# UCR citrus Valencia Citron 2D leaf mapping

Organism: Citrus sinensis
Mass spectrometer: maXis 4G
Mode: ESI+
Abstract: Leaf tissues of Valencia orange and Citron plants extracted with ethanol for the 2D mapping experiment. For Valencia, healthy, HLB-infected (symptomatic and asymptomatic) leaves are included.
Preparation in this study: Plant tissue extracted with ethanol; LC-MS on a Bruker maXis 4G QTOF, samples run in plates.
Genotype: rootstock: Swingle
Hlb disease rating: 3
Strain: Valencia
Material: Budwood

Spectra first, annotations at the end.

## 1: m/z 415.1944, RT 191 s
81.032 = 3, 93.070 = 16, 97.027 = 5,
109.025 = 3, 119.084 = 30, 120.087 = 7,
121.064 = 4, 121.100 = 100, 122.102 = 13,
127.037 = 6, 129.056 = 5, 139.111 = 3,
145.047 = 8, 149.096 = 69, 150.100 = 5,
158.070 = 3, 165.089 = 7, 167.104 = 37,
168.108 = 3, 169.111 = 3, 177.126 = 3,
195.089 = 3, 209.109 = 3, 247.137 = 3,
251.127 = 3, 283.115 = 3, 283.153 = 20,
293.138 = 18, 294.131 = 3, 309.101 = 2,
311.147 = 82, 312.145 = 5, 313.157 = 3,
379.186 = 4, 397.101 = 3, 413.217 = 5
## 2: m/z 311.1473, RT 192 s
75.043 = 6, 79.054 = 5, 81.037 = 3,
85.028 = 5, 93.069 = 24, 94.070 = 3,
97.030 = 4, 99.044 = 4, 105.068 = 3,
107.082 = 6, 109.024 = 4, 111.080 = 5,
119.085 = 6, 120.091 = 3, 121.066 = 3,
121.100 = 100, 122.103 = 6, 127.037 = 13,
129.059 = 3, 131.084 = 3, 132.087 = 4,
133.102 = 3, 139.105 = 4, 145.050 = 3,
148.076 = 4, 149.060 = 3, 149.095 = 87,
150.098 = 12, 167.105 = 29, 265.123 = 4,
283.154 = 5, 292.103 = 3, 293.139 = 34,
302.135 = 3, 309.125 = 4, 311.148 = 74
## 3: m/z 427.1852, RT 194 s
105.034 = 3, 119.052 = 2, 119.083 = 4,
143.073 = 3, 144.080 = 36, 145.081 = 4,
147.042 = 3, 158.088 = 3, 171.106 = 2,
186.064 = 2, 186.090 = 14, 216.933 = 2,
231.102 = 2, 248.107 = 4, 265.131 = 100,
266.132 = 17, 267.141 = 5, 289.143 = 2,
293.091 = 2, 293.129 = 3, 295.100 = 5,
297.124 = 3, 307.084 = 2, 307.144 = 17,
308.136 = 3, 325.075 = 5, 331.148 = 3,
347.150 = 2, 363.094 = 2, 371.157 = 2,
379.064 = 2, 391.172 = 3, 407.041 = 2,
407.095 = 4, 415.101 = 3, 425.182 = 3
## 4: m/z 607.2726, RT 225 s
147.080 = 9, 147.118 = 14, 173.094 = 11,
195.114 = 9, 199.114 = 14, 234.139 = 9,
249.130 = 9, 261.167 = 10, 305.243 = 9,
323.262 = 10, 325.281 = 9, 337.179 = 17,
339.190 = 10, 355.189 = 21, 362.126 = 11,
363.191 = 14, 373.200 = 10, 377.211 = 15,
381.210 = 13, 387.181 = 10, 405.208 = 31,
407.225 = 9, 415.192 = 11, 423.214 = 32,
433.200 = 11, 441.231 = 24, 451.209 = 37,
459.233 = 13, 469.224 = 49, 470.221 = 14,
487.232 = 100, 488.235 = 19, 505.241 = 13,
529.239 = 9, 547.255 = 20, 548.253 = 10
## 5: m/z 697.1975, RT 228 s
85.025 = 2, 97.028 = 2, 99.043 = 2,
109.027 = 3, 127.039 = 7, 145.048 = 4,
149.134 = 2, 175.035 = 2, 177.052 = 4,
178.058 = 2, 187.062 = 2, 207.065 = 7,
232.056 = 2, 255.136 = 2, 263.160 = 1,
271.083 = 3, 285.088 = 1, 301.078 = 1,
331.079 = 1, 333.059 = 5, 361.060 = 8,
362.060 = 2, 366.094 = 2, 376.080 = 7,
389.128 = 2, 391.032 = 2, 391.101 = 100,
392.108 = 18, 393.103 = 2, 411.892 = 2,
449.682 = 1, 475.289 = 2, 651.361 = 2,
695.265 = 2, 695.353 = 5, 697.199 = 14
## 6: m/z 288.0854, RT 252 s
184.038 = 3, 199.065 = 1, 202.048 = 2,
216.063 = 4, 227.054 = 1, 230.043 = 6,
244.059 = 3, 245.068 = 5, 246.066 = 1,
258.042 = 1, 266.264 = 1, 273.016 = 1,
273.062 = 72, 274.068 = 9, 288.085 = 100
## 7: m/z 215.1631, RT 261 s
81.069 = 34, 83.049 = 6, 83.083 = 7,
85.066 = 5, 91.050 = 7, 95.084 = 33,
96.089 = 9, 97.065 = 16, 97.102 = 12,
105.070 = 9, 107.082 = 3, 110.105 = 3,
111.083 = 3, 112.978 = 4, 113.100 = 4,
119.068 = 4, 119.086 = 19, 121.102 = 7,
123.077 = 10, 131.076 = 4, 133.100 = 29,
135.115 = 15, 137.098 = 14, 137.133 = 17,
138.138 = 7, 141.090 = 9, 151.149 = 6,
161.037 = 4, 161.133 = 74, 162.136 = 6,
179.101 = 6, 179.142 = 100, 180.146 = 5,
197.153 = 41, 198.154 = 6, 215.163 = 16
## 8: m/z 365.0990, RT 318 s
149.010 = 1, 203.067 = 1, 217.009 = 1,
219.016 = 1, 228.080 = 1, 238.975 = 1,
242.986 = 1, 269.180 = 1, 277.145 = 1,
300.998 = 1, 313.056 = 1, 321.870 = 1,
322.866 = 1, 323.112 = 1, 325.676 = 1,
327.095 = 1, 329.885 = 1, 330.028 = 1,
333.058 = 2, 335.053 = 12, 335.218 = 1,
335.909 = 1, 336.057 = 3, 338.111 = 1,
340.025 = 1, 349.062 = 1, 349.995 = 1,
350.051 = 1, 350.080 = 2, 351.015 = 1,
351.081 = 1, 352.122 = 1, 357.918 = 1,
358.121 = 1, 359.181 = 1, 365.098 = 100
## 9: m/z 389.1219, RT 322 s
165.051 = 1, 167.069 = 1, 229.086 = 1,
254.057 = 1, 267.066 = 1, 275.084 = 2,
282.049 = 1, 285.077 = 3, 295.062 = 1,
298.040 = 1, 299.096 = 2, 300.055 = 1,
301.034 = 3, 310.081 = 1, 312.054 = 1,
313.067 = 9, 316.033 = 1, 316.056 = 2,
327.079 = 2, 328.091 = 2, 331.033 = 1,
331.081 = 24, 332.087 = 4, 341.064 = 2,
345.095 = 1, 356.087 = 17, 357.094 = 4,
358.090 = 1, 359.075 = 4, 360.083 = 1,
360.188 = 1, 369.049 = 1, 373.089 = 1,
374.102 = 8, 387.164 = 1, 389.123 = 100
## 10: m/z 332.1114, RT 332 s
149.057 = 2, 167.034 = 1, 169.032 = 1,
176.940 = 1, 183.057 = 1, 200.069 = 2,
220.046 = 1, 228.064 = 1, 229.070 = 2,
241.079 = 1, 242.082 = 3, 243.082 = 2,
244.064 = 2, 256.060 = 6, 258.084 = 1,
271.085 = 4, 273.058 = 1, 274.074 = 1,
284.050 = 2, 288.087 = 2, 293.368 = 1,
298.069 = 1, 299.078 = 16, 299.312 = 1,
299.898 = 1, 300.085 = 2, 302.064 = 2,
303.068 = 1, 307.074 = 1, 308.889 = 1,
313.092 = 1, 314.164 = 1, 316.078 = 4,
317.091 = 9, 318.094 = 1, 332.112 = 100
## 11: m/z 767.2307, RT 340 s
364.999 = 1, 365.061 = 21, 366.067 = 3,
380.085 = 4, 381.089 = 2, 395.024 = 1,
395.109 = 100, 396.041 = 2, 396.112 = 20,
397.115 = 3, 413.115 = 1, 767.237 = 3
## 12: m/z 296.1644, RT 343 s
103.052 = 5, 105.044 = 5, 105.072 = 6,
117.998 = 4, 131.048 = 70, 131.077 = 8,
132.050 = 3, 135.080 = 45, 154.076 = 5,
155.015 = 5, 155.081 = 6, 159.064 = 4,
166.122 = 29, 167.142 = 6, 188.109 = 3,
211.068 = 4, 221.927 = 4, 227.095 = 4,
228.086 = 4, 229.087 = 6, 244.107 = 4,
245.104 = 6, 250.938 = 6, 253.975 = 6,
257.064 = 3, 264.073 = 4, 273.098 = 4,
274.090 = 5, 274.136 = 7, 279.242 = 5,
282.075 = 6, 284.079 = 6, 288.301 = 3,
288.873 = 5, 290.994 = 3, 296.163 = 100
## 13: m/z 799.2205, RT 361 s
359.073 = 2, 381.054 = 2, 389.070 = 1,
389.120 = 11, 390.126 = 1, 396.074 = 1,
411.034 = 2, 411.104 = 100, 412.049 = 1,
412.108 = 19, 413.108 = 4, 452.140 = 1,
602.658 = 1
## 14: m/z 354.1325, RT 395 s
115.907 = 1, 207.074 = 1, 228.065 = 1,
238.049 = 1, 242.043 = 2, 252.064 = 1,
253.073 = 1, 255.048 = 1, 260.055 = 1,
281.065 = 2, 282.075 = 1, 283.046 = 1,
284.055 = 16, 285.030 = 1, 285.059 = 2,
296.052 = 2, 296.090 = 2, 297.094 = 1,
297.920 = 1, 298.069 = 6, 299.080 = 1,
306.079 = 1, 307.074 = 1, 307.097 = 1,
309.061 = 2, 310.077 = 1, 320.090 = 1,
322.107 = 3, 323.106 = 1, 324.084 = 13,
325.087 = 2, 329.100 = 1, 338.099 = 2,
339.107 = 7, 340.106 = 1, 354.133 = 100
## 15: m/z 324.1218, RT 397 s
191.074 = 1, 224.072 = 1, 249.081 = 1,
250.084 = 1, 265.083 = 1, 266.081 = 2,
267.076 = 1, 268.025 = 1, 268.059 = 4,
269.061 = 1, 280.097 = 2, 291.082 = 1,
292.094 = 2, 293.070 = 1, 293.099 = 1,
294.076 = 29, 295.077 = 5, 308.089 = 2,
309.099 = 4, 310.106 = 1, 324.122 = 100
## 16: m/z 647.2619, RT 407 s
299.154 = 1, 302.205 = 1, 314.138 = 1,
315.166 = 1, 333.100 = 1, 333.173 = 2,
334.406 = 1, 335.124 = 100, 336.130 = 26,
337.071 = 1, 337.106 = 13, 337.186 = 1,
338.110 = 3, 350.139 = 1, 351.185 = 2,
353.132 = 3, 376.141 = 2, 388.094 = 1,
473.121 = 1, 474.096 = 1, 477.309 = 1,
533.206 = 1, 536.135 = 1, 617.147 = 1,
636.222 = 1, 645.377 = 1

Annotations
1 (415.1944): Ion formula C20H31O9+; adduct and structure open.
Annotated peaks: 93.070 C7H9+ | 97.027 C5H5O2+ | 119.084 C9H11+ | 121.100 C9H13+ | 149.096 C10H13O+ | 165.089 C10H13O2+ | 283.153 C15H23O5+ | 293.138 C16H21O5+ | 311.147 C16H23O6+
2 (311.1473): Ion formula C16H23O6+; adduct and structure open. Confidence 1.00.
Annotated peaks: 75.043 C3H7O2+ | 79.054 C6H7+ | 85.028 C4H5O2+ | 93.069 C7H9+ | 111.080 C7H11O+ | 119.085 C9H11+ | 121.100 C9H13+ | 149.095 C10H13O+ | 167.105 C10H15O2+ | 283.154 C15H23O5+ (CO lost) | 293.139 C16H21O5+ (H2O lost) | 311.148 precursor
3 (427.1852): C23H27N2O6+; most likely C23H26N2O6 as [M+H]+. No structure assigned.
Candidates for C23H26N2O6 [M+H]+, with the chance of each: 0.23 O=C(NCCc1cn(C2OC(CO)C(O)C(O)C2O)c2ccccc12)c1ccccc1 (in silico) | 0.77 something else
Annotated peaks: 144.080 C10H10N+ | 186.090 C12H12NO+ | 307.144 C19H19N2O2+
4 (607.2726): C31H43O12+; most likely C31H42O12 as [M+H]+. No structure assigned. Confidence 0.93.
Annotated peaks: 147.080 C10H11O+ | 147.118 C11H15+ | 173.094 C12H13O+ | 337.179 C22H25O3+ | 355.189 C22H27O4+ | 373.200 C22H29O5+ | 377.211 C25H29O3+ | 381.210 C17H33O9+ | 387.181 C22H27O6+ | 405.208 C19H33O9+ | 423.214 C26H31O5+ | 441.231 C19H37O11+ | 459.233 C26H35O7+ | 487.232 C27H35O8+ | 505.241 C27H37O9+ | 529.239 C29H37O9+ (C2H6O3 lost) | 547.255 C29H39O10+ (C2H4O2 lost)
5 (697.1975): C31H37O18+; most likely C31H36O18 as [M+H]+. No structure assigned.
Candidates for C31H36O18 [M+H]+, with the chance of each: 0.26 COc1cc(-c2oc3c(OC)c(O)c(OC)c(OC)c3c(=O)c2OC2OC(COC(=O)CC(C)(O)CC(=O)O)C(O)C(O)C2O)ccc1O | 0.74 something else
Annotated peaks: 127.039 C6H7O3+ | 207.065 C11H11O4+ | 333.059 C16H13O8+ | 361.060 C10H17O14+ | 391.101 C19H19O9+ | 697.199 precursor
6 (288.0854): C15H14NO5+; most likely C15H13NO5 as [M+H]+. No structure assigned.
Annotated peaks: 184.038 C11H6NO2+ | 230.043 C12H8NO4+ (C3H6O lost) | 244.059 C13H10NO4+ (C2H4O lost) | 288.085 precursor
7 (215.1631): Level 3: related to the [M+H]+ ion of 3-hydroxylauric acid, CCCCCCCCCC(O)CC(=O)O, with -H2 (-2.0157 Da). Likely C12H22O3, observed as [M+H]+. Likely change: two fewer hydrogens (one more ring or double bond). Treat the relationship as a lead only.
Annotated peaks: 81.069 C6H9+ | 83.049 C5H7O+ | 85.066 C5H9O+ | 95.084 C7H11+ | 97.065 C6H9O+ | 97.102 C7H13+ | 105.070 C8H9+ | 119.086 C9H11+ (C3H12O3 lost) | 121.102 C9H13+ (C3H10O3 lost) | 133.100 C10H13+ (C2H10O3 lost) | 135.115 C10H15+ (C2H8O3 lost) | 137.133 C10H17+ (C2H6O3 lost) | 141.090 C8H13O2+ (C4H10O lost) | 161.133 C12H17+ (3 H2O lost) | 179.142 C12H19O+ (2 H2O lost) | 197.153 C12H21O2+ (H2O lost) | 215.163 precursor
8 (365.0990): Ion formula C19H18NaO6+; adduct and structure open. Confidence 0.92.
Annotated peaks: 203.067 C10H12NaO3+ | 217.009 C9H6NaO5+ | 335.053 C17H12NaO6+ (C2H6 lost) | 351.081 C18H16NaO6+ (CH2 lost) | 365.098 precursor
9 (389.1219): Artemetin, COc1ccc(-c2oc3cc(OC)c(OC)c(O)c3c(=O)c2OC)cc1OC or a close isomer (C20H20O8, [M+H]+). Class: Flavonoids.
Candidates for C20H20O8 [M+H]+, with the chance of each: 0.21 Artemetin, COc1ccc(-c2oc3cc(OC)c(OC)c(O)c3c(=O)c2OC)cc1OC | 0.79 something else
Annotated peaks: 229.086 C14H13O3+ | 285.077 C16H13O5+ | 301.034 C15H9O7+ (C5H12O lost) | 331.081 C17H15O7+ (C3H6O lost) | 341.064 C18H13O7+ (C2H8O lost) | 345.095 C18H17O7+ (C2H4O lost) | 357.094 C19H17O7+ (CH4O lost) | 359.075 C18H15O8+ (C2H6 lost) | 373.089 C19H17O8+ (CH4 lost) | 389.123 precursor
10 (332.1114): C17H18NO6+; most likely C17H17NO6 as [M+H]+. No structure assigned. Class: Quinolines and derivatives. Confidence 0.94.
Annotated peaks: 167.034 C8H7O4+ | 200.069 C12H10NO2+ | 228.064 C13H10NO3+ | 229.070 C10H13O6+ | 242.082 C14H12NO3+ (C3H6O3 lost) | 256.060 C14H10NO4+ (C3H8O2 lost) | 288.087 C15H14NO5+ (C2H4O lost) | 298.069 C16H12NO5+ (CH6O lost) | 300.085 C16H14NO5+ (CH4O lost) | 302.064 C15H12NO6+ (C2H6 lost) | 332.112 precursor
11 (767.2307): Ion formula C40H40NaO14+; adduct and structure open. Class: Flavonoids.
12 (296.1644): C19H22NO2+; most likely C19H21NO2 as [M+H]+. No structure assigned. Class: Cinnamic acids and derivatives.
Candidates for C19H21NO2 [M+H]+, with the chance of each: 0.38 Herclavine, COc1ccc(CCN(C)C(=O)C=Cc2ccccc2)cc1 | 0.09 CC(NC(=O)C=Cc1ccccc1)=C1C(=O)CC2C1C2(C)C | 0.05 CC(=O)C1=C(NC(=O)C=Cc2ccccc2)CC2C1C2(C)C | 0.04 N-(4-butoxyphenyl)-3-phenylprop-2-enamide, CCCCOc1ccc(NC(=O)C=Cc2ccccc2)cc1 | 0.44 something else
Annotated peaks: 131.048 C9H7O+ | 135.080 C9H11O+ | 166.122 C10H16NO+ | 296.163 precursor
13 (799.2205): Ion formula C40H40NaO16+; adduct and structure open. Class: Flavonoids.
14 (354.1325): Ion formula C20H20NO5+; adduct and structure open. Confidence 1.00.
Annotated peaks: 228.065 C13H10NO3+ | 238.049 C14H8NO3+ | 242.043 C13H8NO4+ | 252.064 C15H10NO3+ | 260.055 C13H10NO5+ (C7H10 lost) | 282.075 C16H12NO4+ (C4H8O lost) | 284.055 C15H10NO5+ (C5H10 lost) | 296.090 C17H14NO4+ (C3H6O lost) | 298.069 C16H12NO5+ (C4H8 lost) | 307.097 C19H15O4+ (CH5NO lost) | 320.090 C19H14NO4+ (CH6O lost) | 322.107 C19H16NO4+ (CH4O lost) | 324.084 C18H14NO5+ (C2H6 lost) | 338.099 C19H16NO5+ (CH4 lost) | 354.133 precursor
15 (324.1218): Ion formula C19H18NO4+; adduct and structure open. Class: Quinolines and derivatives.
Annotated peaks: 266.081 C16H12NO3+ (C3H6O lost) | 268.059 C15H10NO4+ (C4H8 lost) | 280.097 C17H14NO3+ (C2H4O lost) | 292.094 C18H14NO3+ (CH4O lost) | 294.076 C17H12NO4+ (C2H6 lost) | 308.089 C18H14NO4+ (CH4 lost) | 324.122 precursor
16 (647.2619): Ion formula C38H40NaO8+; adduct and structure open. Class: Coumarins and derivatives.
